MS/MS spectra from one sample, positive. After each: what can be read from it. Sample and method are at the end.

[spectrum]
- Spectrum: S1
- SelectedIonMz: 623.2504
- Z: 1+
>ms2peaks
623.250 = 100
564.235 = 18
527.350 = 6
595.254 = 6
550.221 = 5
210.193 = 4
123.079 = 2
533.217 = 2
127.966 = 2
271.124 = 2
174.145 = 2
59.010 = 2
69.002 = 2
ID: Unassigned. RT = 1081 s

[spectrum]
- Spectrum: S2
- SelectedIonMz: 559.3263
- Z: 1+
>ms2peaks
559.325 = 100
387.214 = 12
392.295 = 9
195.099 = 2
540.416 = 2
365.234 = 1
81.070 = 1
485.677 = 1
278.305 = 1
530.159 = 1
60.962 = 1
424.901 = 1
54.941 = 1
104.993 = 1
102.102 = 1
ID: No annotation. RT = 1047 s

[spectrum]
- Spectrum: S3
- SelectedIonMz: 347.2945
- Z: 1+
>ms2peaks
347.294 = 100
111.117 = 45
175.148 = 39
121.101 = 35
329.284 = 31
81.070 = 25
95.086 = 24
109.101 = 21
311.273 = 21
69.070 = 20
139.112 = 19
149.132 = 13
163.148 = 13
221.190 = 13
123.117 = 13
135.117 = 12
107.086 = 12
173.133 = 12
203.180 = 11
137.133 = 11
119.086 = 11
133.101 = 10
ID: The ion is C23H39O2+. Estimated probability 0.98. RT = 1076 s.
Peak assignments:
347.294 C23H39O2+ (precursor)
329.284 C23H37O+ (loss of H2O)
311.273 C23H35+ (loss of 2 H2O)
221.190 C15H25O+
203.180 C15H23+
175.148 C13H19+
173.133 C13H17+
163.148 C12H19+
149.132 C11H17+
139.112 C9H15O+
137.133 C10H17+
135.117 C10H15+
133.101 C10H13+
123.117 C9H15+
121.101 C9H13+
119.086 C9H11+
111.117 C8H15+
109.101 C8H13+
107.086 C8H11+
95.086 C7H11+
81.070 C6H9+
69.070 C5H9+

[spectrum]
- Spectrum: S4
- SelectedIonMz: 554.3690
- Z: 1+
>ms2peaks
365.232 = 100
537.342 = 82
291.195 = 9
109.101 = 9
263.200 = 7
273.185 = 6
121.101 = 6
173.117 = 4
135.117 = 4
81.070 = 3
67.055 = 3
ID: Ion formula probably C30H52NO8+. Estimated probability 0.60. RT = 1046 s.
Peak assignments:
537.342 C30H49O8+ (loss of NH3)
365.232 C21H33O5+
291.195 C18H27O3+
273.185 C18H25O2+
263.200 C17H27O2+
173.117 C9H17O3+
121.101 C9H13+
109.101 C8H13+

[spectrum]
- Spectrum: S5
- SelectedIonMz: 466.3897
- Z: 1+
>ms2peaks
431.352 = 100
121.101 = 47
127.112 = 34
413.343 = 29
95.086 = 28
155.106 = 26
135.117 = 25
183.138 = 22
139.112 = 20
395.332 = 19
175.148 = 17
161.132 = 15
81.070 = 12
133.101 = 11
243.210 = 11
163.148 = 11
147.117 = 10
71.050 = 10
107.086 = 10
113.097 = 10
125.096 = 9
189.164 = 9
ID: Ion formula probably C28H52NO4+. Estimated probability 0.86. RT = 1043 s.
Peak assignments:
431.352 C28H47O3+ (loss of H2O + NH3)
413.343 C28H45O2+ (loss of 2 H2O + NH3)
395.332 C28H43O+ (loss of H9NO3)
243.210 C18H27+
189.164 C14H21+
183.138 C11H19O2+
175.148 C13H19+
163.148 C12H19+
161.132 C12H17+
155.106 C9H15O2+
147.117 C11H15+
139.112 C9H15O+
135.117 C10H15+
133.101 C10H13+
127.112 C8H15O+
125.096 C8H13O+
121.101 C9H13+
113.097 C7H13O+
107.086 C8H11+
95.086 C7H11+
81.070 C6H9+
71.050 C4H7O+

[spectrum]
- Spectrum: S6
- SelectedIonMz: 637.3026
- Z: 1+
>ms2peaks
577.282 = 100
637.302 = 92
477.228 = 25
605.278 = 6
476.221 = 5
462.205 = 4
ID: Not annotated. RT = 1084 s

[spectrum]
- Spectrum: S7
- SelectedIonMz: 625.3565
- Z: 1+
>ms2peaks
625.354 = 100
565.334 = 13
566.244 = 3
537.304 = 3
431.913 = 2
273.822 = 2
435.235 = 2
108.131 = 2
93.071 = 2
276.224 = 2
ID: No confident match or formula. RT = 1078 s

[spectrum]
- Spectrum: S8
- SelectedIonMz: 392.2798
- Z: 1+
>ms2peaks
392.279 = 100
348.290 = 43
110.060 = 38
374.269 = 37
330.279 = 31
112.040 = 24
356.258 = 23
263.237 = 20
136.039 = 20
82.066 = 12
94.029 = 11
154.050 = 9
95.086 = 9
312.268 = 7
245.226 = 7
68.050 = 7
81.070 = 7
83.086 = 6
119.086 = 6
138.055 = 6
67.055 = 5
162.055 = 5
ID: The ion is C23H38NO4+. Estimated probability 0.96. RT = 1057 s.
Peak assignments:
392.279 C23H38NO4+ (precursor)
374.269 C23H36NO3+ (loss of H2O)
356.258 C23H34NO2+ (loss of 2 H2O)
348.290 C22H38NO2+ (loss of CO2)
330.279 C22H36NO+ (loss of CH2O3)
263.237 C18H31O+
245.226 C18H29+
162.055 C9H8NO2+
154.050 C7H8NO3+
138.055 C7H8NO2+
136.039 C7H6NO2+
119.086 C9H11+
112.040 C5H6NO2+
110.060 C6H8NO+
95.086 C7H11+
94.029 C5H4NO+
83.086 C6H11+
82.066 C5H8N+
81.070 C6H9+
68.050 C4H6N+
67.055 C5H7+

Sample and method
Organism or sample type: Solanum
Instrument: Q Exactive Plus
Preparation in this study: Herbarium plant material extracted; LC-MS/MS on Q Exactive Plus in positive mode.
Material: herbarium plant specimen
Method: positive mode, Q Exactive Plus
Project: RFA Herbarium Solanum samples 2018
Accession: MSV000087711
